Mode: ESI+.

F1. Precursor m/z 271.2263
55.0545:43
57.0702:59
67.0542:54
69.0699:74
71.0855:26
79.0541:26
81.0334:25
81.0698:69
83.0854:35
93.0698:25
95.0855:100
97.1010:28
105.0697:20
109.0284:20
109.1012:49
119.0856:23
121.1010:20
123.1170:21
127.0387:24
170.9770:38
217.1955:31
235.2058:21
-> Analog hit: FA 18:2;O | [M+H]+ | delta -26.0157 | -C2H2. Formula C16H30O3, [M+H]+. The link is tentative. Retention 6.7 min.
Annotated peaks: 235.2058 C16H27O+ | 217.1955 C16H25+ | 123.1170 C9H15+ | 121.1010 C9H13+ | 119.0856 C9H11+ | 109.1012 C8H13+ | 105.0697 C8H9+ | 97.1010 C7H13+ | 95.0855 C7H11+ | 93.0698 C7H9+ | 83.0854 C6H11+ | 81.0698 C6H9+ | 79.0541 C6H7+ | 71.0855 C5H11+ | 69.0699 C5H9+ | 67.0542 C5H7+ | 57.0702 C4H9+ | 55.0545 C4H7+

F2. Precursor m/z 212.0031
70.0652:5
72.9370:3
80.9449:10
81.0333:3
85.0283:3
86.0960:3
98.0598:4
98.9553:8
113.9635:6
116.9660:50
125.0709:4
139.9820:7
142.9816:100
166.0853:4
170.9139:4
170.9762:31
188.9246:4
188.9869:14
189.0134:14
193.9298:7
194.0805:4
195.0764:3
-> No confident match or formula. Retention 6.7 min.

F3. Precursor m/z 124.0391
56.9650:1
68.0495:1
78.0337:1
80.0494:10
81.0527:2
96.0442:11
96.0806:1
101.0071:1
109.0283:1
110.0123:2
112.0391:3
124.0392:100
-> The ion is C6H6NO2+. Class: Pyridines and derivatives. Confidence 1.00. Retention 6.8 min.
Annotated peaks: 124.0392 C6H6NO2+ precursor | 96.0442 C5H6NO+ | 80.0494 C5H6N+ | 78.0337 C5H4N+ | 68.0495 C4H6N+

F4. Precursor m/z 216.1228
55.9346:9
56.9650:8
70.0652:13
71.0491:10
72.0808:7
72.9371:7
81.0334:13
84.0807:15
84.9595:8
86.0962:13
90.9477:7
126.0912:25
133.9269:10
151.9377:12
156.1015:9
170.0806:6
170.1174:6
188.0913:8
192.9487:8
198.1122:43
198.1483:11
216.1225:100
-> The ion is C10H18NO4+. Confidence 0.99. Retention 6.8 min.
Annotated peaks: 216.1225 C10H18NO4+ precursor | 198.1122 C10H16NO3+ | 188.0913 C8H14NO4+ | 170.1174 C9H16NO2+ | 170.0806 C8H12NO3+ | 156.1015 C8H14NO2+ | 126.0912 C7H12NO+ | 86.0962 C5H12N+ | 84.0807 C5H10N+ | 81.0334 C5H5O+ | 72.0808 C4H10N+ | 71.0491 C4H7O+ | 70.0652 C4H8N+

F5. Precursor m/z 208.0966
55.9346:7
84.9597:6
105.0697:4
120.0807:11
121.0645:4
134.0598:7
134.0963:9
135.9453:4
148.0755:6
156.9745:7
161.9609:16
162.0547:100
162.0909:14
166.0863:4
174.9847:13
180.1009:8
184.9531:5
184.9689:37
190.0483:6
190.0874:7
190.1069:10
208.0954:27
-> Likely formula C11H13NO3 ([M+H]+, ion C11H14NO3+). Confidence 0.90. Retention 6.8 min.
Annotated peaks: 208.0954 C11H14NO3+ precursor | 180.1009 C10H14NO2+ | 162.0909 C10H12NO+ | 162.0547 C9H8NO2+ | 148.0755 C9H10NO+ | 134.0963 C9H12N+ | 134.0598 C8H8NO+ | 120.0807 C8H10N+
Candidates for C11H13NO3 [M+H]+, with the chance of each: N-acetylphenylalanine, CC(=O)NC(Cc1ccccc1)C(=O)O: 35% | ethyl 2-acetamidobenzoate, CCOC(=O)c1ccccc1NC(C)=O: 4% | not listed: 61%

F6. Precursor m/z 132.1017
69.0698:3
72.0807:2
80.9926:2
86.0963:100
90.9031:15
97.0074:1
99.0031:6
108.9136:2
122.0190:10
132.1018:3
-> Likely formula C6H13NO2 ([M+H]+, ion C6H14NO2+). Class: Carboxylic acids and derivatives. Confidence 0.98. Retention 6.8 min.
Annotated peaks: 132.1018 C6H14NO2+ precursor | 86.0963 C5H12N+
Candidates for C6H13NO2 [M+H]+, with the chance of each: Leucine, CC(C)CC(N)C(=O)O: 15% | Isoleucine, CCC(C)C(N)C(=O)O: 13% | Norleucine, CCCCC(N)C(=O)O: 3% | not listed: 69%

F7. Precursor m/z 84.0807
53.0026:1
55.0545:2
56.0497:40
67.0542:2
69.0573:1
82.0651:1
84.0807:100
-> The ion is C5H10N+. Confidence 1.00. Retention 6.9 min.
Annotated peaks: 84.0807 C5H10N+ precursor | 56.0497 C3H6N+ | 55.0545 C4H7+

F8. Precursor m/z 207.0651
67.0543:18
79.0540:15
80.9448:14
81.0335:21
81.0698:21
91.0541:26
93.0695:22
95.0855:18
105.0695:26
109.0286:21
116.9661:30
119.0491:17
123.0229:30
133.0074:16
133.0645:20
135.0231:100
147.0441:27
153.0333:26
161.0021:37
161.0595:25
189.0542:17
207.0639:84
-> The ion is C11H11O4+. Confidence 0.95. Retention 6.9 min.
Annotated peaks: 207.0639 C11H11O4+ precursor | 189.0542 C11H9O3+ | 161.0595 C10H9O2+ | 147.0441 C9H7O2+ | 133.0645 C9H9O+ | 119.0491 C8H7O+ | 109.0286 C6H5O2+ | 105.0695 C8H9+ | 93.0695 C7H9+ | 91.0541 C7H7+ | 81.0335 C5H5O+ | 79.0540 C6H7+ | 67.0543 C5H7+

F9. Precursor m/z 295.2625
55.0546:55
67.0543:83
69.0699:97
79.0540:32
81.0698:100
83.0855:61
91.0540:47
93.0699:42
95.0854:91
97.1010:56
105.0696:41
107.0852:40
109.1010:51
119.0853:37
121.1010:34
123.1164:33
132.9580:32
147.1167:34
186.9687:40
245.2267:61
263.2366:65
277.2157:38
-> The ion is C19H35O2+. Class: Fatty Acyls. Confidence 1.00. Retention 6.9 min.
Annotated peaks: 263.2366 C18H31O+ | 245.2267 C18H29+ | 147.1167 C11H15+ | 123.1164 C9H15+ | 121.1010 C9H13+ | 119.0853 C9H11+ | 109.1010 C8H13+ | 107.0852 C8H11+ | 105.0696 C8H9+ | 97.1010 C7H13+ | 95.0854 C7H11+ | 93.0699 C7H9+ | 91.0540 C7H7+ | 83.0855 C6H11+ | 81.0698 C6H9+ | 79.0540 C6H7+ | 69.0699 C5H9+ | 67.0543 C5H7+ | 55.0546 C4H7+

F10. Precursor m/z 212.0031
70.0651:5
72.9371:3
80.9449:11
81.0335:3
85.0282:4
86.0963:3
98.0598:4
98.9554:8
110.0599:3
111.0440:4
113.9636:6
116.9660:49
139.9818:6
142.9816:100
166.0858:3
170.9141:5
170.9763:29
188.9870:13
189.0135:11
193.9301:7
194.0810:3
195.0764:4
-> No annotation. Retention 7.0 min.

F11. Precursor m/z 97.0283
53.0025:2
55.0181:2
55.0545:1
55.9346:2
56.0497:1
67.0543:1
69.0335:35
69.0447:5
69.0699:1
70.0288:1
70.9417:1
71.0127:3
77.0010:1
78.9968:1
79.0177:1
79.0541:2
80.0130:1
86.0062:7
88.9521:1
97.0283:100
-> The ion is C5H5O2+. May be an in-source fragment. Confidence 1.00. Retention 7.0 min.
Annotated peaks: 97.0283 C5H5O2+ precursor | 71.0127 C3H3O2+ | 69.0335 C4H5O+ | 55.0181 C3H3O+ | 53.0025 C3HO+

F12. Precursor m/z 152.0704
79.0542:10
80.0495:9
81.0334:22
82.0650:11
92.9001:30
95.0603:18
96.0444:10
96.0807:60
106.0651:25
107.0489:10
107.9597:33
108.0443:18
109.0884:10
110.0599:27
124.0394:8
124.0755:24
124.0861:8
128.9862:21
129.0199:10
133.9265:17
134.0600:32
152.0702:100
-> The ion is C8H10NO2+. Confidence 0.99. Retention 7.1 min.
Annotated peaks: 152.0702 C8H10NO2+ precursor | 134.0600 C8H8NO+ | 124.0755 C7H10NO+ | 124.0394 C6H6NO2+ | 110.0599 C6H8NO+ | 108.0443 C6H6NO+ | 107.0489 C7H7O+ | 106.0651 C7H8N+ | 96.0807 C6H10N+ | 96.0444 C5H6NO+ | 82.0650 C5H8N+ | 81.0334 C5H5O+ | 80.0495 C5H6N+ | 79.0542 C6H7+

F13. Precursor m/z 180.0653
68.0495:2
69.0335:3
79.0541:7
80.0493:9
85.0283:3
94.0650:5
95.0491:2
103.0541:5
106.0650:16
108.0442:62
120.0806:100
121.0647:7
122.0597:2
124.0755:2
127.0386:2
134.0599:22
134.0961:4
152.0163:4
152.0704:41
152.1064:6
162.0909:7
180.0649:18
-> The ion is C9H10NO3+. Confidence 1.00. Retention 7.1 min.
Annotated peaks: 180.0649 C9H10NO3+ precursor | 152.0704 C8H10NO2+ | 134.0599 C8H8NO+ | 121.0647 C8H9O+ | 108.0442 C6H6NO+ | 106.0650 C7H8N+ | 103.0541 C8H7+ | 94.0650 C6H8N+ | 80.0493 C5H6N+ | 79.0541 C6H7+
Candidates, with the chance of each: alapyridaine, CC(C(=O)[O-])[n+]1cc(O)ccc1CO as [M+H-H2O]+: 4% | 2-[2-formyl-5-(hydroxymethyl)pyrrol-1-yl]propanoic acid, CC(C(=O)O)n1c(C=O)ccc1CO as [M+H-H2O]+ (in silico): 4% | CC1C(=O)OCc2ccc(C=O)n21 as [M+H]+: 3% | not listed: 89%

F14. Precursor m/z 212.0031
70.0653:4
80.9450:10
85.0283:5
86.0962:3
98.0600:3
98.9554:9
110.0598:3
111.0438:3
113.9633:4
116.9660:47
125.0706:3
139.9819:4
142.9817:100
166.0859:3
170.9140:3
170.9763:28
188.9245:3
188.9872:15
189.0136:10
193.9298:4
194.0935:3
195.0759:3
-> Not annotated. Retention 7.1 min.

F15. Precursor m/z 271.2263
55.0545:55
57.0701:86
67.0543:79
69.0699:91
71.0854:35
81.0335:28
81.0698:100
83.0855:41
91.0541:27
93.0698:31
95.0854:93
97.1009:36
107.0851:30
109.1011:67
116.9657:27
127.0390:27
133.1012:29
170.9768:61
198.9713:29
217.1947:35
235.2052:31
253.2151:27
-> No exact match. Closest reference: FA 18:2;O ([M+H]+ 297.2424), shifted by -26.0157 (-C2H2). So [M+H]+ of C16H30O3. The scaffold is a hypothesis. Retention 7.2 min.
Annotated peaks: 253.2151 C16H29O2+ | 235.2052 C16H27O+ | 217.1947 C16H25+ | 133.1012 C10H13+ | 109.1011 C8H13+ | 107.0851 C8H11+ | 97.1009 C7H13+ | 95.0854 C7H11+ | 93.0698 C7H9+ | 91.0541 C7H7+ | 83.0855 C6H11+ | 81.0698 C6H9+ | 71.0854 C5H11+ | 69.0699 C5H9+ | 67.0543 C5H7+ | 57.0701 C4H9+ | 55.0545 C4H7+

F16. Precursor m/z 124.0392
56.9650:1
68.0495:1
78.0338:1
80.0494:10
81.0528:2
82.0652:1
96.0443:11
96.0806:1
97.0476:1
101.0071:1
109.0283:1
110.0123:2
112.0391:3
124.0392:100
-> The ion is C6H6NO2+. Class: Pyridines and derivatives. Confidence 1.00. Retention 7.2 min.
Annotated peaks: 124.0392 C6H6NO2+ precursor | 96.0443 C5H6NO+ | 80.0494 C5H6N+ | 78.0338 C5H4N+ | 68.0495 C4H6N+

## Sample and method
Organism: Mus musculus
Acquired on: Q Exactive
Method: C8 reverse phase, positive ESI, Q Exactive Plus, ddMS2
Material: stomach tissue
Study: Mice GIMap Stomach Positive
Accession: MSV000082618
